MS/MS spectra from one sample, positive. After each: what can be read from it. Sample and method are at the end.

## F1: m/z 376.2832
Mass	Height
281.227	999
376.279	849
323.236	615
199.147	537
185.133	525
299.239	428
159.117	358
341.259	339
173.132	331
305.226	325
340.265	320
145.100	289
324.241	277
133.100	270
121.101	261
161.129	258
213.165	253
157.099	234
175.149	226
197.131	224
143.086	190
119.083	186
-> Peaks explained: 323.236 C23H31O+, 281.227 C21H29+, 199.147 C15H19+, 185.133 C14H17+, 173.132 C13H17+, 159.117 C12H15+. Ion formula probably C23H38NO3+. Estimated probability 0.80. tR 219 s.

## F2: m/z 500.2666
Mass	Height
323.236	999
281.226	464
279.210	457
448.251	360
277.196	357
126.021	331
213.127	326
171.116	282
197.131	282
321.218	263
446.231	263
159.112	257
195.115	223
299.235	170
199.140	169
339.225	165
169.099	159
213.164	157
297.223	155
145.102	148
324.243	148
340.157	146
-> Level 3: related to the [M+H]+ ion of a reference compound, CC(CC(=O)NCCS(=O)(=O)O)C1CCC2C3C(O)CC4CC(O)CCC4(C)C3CC(O)C12C, with -H2 (-2.0157 Da). So [M+H]+ of C25H41NO7S. The formula is firmer than the structure. tR 220 s.

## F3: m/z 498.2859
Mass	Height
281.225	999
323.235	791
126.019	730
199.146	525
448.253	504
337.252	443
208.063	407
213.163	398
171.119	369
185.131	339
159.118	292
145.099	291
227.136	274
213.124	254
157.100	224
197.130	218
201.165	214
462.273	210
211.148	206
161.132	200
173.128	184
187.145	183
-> [M+H-H2O]+ of C26H45NO7S: Taurocholic acid, CC(CCC(=O)NCCS(=O)(=O)O)C1CCC2C3C(O)CC4CC(O)CCC4(C)C3CC(O)C12C, or an isomer much like it. Likely class: Steroids and steroid derivatives. Estimated probability 0.93. tR 236 s.
Structure candidates for C26H45NO7S [M+H-H2O]+, most likely first: Taurocholic acid, CC(CCC(=O)NCCS(=O)(=O)O)C1CCC2C3C(O)CC4CC(O)CCC4(C)C3CC(O)C12C: 0.48; other: 0.52

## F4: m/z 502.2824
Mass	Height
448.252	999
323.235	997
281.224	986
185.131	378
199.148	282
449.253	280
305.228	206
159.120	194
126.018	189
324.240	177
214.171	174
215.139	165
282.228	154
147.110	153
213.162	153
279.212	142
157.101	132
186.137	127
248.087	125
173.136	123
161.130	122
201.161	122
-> Level 2: C25H43NO7S | [M+H]+ | CC(CC(=O)NCCS(=O)(=O)O)C1CCC2C3C(O)CC4CC(O)CCC4(C)C3CC(O)C12C Isomers are not excluded. tR 239 s.

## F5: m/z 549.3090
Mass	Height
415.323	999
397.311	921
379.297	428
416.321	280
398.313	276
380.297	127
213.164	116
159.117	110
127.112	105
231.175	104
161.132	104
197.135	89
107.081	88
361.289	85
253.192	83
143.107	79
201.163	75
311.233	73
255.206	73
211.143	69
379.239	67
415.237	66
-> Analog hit: a known compound | CC(CCCC(C)(O)COS(=O)(=O)O)C1CCC2C3C(O)CC4CC(O)CCC4(C)C3CC(O)C12C | [M+H]+ | delta +15.9949 | +O. So [M+H]+ of C27H48O9S. The scaffold is a hypothesis. tR 263 s.

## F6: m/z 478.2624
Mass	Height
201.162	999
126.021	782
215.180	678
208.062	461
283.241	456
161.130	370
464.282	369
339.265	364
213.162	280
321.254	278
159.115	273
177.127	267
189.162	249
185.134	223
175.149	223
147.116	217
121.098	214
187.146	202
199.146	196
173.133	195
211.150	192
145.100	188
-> The ion is C26H40NO5S+. Likely class: Steroids and steroid derivatives. Estimated probability 0.90. tR 265 s.

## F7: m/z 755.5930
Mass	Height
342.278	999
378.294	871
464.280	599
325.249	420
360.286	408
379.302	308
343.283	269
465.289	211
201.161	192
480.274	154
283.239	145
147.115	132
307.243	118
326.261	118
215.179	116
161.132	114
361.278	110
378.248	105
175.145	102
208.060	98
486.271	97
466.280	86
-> Main product ions: 360.286 C23H38NO2+, 342.278 C23H36NO+. The ion is C46H79N2O6+. Estimated probability 0.97. tR 281 s.

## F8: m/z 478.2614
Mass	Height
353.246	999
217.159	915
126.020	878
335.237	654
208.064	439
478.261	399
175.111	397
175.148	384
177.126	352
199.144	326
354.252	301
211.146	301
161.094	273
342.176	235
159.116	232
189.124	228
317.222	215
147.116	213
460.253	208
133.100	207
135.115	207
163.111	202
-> Peaks explained: 208.064 C7H14NO4S+, 126.020 C2H8NO3S+. C26H40NO5S+; most likely C26H39NO5S as [M+H]+. No structure assigned. Likely class: Steroids and steroid derivatives. Estimated probability 0.91. tR 287 s.
Structure candidates, most likely first: CC(CCC(=O)NCCS(=O)(=O)O)C1CCC2C3C=CC4=CC(=O)CCC4(C)C3CCC12C as [M+H]+ (in silico): 0.17; CC(CCC(=O)NCCS(=O)(=O)O)C1CCC2C3C(O)CC4=CC(=O)CCC4(C)C3CCC12C as [M+H-H2O]+: 0.06; other: 0.77

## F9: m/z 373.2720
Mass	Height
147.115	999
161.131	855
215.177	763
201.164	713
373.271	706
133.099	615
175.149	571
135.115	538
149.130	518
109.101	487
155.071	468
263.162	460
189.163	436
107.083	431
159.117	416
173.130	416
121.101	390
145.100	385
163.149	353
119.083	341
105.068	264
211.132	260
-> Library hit: CC(CC(O)C(=O)O)C1CCC2C3C(O)CC4CC(O)CCC4(C)C3CCC12C; C24H40O5; [M+H-2H2O]+. Belongs to Lipids and lipid-like molecules / Steroids and steroid derivatives. tR 292 s.

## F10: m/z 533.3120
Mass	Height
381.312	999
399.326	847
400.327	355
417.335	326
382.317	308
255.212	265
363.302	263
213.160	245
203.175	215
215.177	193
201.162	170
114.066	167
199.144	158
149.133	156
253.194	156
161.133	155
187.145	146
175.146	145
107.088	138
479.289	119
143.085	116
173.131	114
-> C27H48O8S, [M+H]+: CC(CCCC(C)(O)COS(=O)(=O)O)C1CCC2C3C(O)CC4CC(O)CCC4(C)C3CC(O)C12C or an isomer (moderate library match). tR 296 s.

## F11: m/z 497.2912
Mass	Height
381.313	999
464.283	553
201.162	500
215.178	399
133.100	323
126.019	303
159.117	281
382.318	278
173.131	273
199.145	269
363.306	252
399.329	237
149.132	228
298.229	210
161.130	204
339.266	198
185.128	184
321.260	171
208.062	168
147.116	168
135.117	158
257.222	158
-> The ion is C27H45O6S+. Likely class: Steroids and steroid derivatives. Estimated probability 0.95. tR 299 s.

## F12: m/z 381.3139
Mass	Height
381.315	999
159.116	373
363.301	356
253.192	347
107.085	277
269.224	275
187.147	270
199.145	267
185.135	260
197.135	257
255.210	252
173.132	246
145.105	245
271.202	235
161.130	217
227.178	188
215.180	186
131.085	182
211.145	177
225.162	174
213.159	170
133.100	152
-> Ion formula probably C27H41O+. Estimated probability 0.54. tR 300 s.

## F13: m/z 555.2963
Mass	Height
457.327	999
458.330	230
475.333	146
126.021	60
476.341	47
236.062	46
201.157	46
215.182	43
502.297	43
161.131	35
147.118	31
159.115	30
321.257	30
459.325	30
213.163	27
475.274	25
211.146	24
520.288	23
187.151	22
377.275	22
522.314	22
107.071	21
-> C27H48NaO8S+; most likely C27H48O8S as [M+Na]+. No structure assigned. Likely class: Steroids and steroid derivatives. Estimated probability 0.92. tR 301 s.
Structure candidates for C27H48O8S [M+Na]+, most likely first: CC(CO)C(CCC(C)C1CCC2C3C(O)CC4CC(O)CCC4(C)C3CC(O)C12C)OS(=O)(=O)O (in silico): 0.07; CC(CCCC(CO)CO)C1CCC2C3C(O)CC4CC(OS(=O)(=O)O)CCC4(C)C3CC(O)C12C: 0.03; other: 0.90

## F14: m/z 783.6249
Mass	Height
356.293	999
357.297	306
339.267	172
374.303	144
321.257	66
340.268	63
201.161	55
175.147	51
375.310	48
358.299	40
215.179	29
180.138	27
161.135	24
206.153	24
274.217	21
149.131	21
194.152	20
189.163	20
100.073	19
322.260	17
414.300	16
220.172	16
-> Fragments: 374.303 C24H40NO2+, 356.293 C24H38NO+, 339.267 C24H35O+, 321.257 C24H33+. The ion is C48H83N2O6+. Likely class: Steroids and steroid derivatives. Estimated probability 0.94. tR 306 s.
Structure candidates for C24H41NO3 [2M+H]+, most likely first: CC(CCC(N)=O)C1CCC2C3CC(O)C4CC(O)CCC4(C)C3CCC12C (in silico): 0.17; CC(CCC(N)=O)C1CCC2C3C(O)CC4CC(O)CCC4(C)C3CCC12C: 0.14; other: 0.69

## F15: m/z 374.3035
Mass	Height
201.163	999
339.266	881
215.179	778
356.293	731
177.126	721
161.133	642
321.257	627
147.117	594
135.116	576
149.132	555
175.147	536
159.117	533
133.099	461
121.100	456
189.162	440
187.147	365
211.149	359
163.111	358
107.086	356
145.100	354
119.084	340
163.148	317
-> Level 3: related to the [M+H-H2O]+ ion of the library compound, CC(CCC(=O)O)C1CCC2C3CCC4C(O)C(O)CCC4(C)C3CCC12C, with +HN -O (-0.9840 Da). That gives C24H40NO2+. Suggests O replaced by NH (such as acid to amide). The formula is firmer than the structure. tR 307 s.

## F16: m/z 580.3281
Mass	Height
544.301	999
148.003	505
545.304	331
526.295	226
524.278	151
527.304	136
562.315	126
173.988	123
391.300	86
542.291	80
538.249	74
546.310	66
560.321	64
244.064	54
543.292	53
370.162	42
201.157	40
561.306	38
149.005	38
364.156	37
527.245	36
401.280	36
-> Fragment formulas: 562.315 C29H49NNaO6S+, 244.064 C10H14NO4S+. C29H51NNaO7S+; most likely C29H51NO7S as [M+Na]+. No structure assigned. Likely class: Steroids and steroid derivatives. Estimated probability 0.94. tR 309 s.

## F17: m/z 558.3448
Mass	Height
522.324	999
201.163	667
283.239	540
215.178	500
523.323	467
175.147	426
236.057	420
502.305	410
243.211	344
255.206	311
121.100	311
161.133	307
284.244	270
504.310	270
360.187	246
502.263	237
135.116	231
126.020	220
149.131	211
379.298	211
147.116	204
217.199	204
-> Main product ions: 522.324 C29H48NO5S+, 283.239 C21H31+, 215.178 C16H23+, 201.163 C15H21+, 175.147 C13H19+, 121.100 C9H13+. C29H52NO7S+; most likely C29H51NO7S as [M+H]+. No structure assigned. Likely class: Steroids and steroid derivatives. Estimated probability 0.96. tR 310 s.
Structure candidates for C29H51NO7S [M+H]+, most likely first: CC(CCC(O)C(C)C(=O)NCCS(=O)(=O)O)C1CCC2C3C(O)CC4CC(O)CCC4(C)C3CCC12C (in silico): 0.07; CC(CC(O)C(=O)NCCS(=O)(=O)O)C1CCC2C3C(CCC12C)C1(C)CCC(O)CC1CC3(O)C(C)C (in silico): 0.03; other: 0.90

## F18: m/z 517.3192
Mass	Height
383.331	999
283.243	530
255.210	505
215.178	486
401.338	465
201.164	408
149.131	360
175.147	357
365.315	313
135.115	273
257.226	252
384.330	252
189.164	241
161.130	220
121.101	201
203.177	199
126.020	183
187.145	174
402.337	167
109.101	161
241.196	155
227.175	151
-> C27H49O7S+; most likely C27H48O7S as [M+H]+. No structure assigned. Likely class: Steroids and steroid derivatives. Estimated probability 0.95. tR 315 s.

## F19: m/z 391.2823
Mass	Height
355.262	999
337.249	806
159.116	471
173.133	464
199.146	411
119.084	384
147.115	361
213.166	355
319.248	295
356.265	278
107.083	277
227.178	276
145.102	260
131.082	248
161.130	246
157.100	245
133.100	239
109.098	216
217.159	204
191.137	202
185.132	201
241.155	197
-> The ion is C24H39O4+. Likely class: Steroids and steroid derivatives. Estimated probability 1.00. tR 318 s.

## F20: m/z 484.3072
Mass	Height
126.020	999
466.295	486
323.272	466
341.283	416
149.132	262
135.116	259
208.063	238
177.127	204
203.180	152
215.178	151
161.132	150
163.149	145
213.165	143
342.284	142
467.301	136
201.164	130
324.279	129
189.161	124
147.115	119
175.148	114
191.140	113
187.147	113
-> Neutral formula C26H45NO5S ([M+H]+); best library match Taurolithocholic acid, SMILES CC(CCC(=O)NCCS(=O)(=O)O)C1CCC2C3CCC4CC(O)CCC4(C)C3CCC12C. Could also be CC(CCC(=O)NCCS(=O)(=O)O)C1CCC2C3CCC4CCCCC4(C)C3CC(O)C12C. Belongs to Steroids and steroid derivatives. tR 320 s.

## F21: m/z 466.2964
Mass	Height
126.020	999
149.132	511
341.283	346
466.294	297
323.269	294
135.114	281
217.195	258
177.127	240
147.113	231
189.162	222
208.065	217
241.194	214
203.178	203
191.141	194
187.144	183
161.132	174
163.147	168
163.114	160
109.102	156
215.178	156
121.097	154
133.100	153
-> The ion is C26H44NO4S+. Likely class: Steroids and steroid derivatives. Estimated probability 1.00. Possibly an in-source product of F20. tR 320 s.

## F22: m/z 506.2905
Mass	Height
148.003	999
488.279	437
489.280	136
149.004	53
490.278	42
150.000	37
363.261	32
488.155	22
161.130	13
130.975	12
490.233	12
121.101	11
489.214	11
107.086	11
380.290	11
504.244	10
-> C26H45NNaO5S+; most likely C26H45NO5S as [M+Na]+. No structure assigned. Likely class: Steroids and steroid derivatives. Estimated probability 1.00. tR 320 s.
Structure candidates for C26H45NO5S [M+Na]+, most likely first: CC(CCC(=O)NCCS(=O)(=O)O)C1CCC2C3C(O)CC4CCCCC4(C)C3CCC12C: 0.08; CC(CCC(=O)NCCS(=O)(=O)O)C1CCC2C3CCC4CC(O)CCC4(C)C3CC(C)C12: 0.04; other: 0.88

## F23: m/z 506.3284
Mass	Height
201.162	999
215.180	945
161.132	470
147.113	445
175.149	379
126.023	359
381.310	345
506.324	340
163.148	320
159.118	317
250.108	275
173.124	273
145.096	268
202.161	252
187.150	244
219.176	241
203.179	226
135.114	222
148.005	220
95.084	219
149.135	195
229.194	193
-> The ion is C29H48NO4S+. Estimated probability 1.00. tR 327 s.

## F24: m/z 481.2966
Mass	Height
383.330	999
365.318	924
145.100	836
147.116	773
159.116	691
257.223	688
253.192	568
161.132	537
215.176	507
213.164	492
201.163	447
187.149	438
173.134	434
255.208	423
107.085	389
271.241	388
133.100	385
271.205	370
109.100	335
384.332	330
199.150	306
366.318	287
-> Fragments: 383.330 C27H43O+, 365.318 C24H45S+, 257.223 C19H29+, 159.116 C12H15+, 147.116 C11H15+, 145.100 C11H13+. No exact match. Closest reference: CARP toxin, CC(CCCC(CO)COS(=O)(=O)O)C1CCC2C3C(O)CC4CC(O)CCC4(C)C3CC(O)C12C ([M+H-H2O]+ 515.3037), shifted by -34.0055 (-H2O2). That gives C27H45O5S+. Treat the relationship as a lead only. tR 329 s.

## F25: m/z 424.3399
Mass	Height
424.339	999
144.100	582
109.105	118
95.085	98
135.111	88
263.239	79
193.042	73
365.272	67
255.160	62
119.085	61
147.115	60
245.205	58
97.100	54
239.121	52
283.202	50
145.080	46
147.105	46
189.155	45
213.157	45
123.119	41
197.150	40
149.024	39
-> The ion is C25H46NO4+. Estimated probability 0.92. tR 349 s.

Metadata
Source given for the study: animalia
Mass spectrometer: maXis
Preparation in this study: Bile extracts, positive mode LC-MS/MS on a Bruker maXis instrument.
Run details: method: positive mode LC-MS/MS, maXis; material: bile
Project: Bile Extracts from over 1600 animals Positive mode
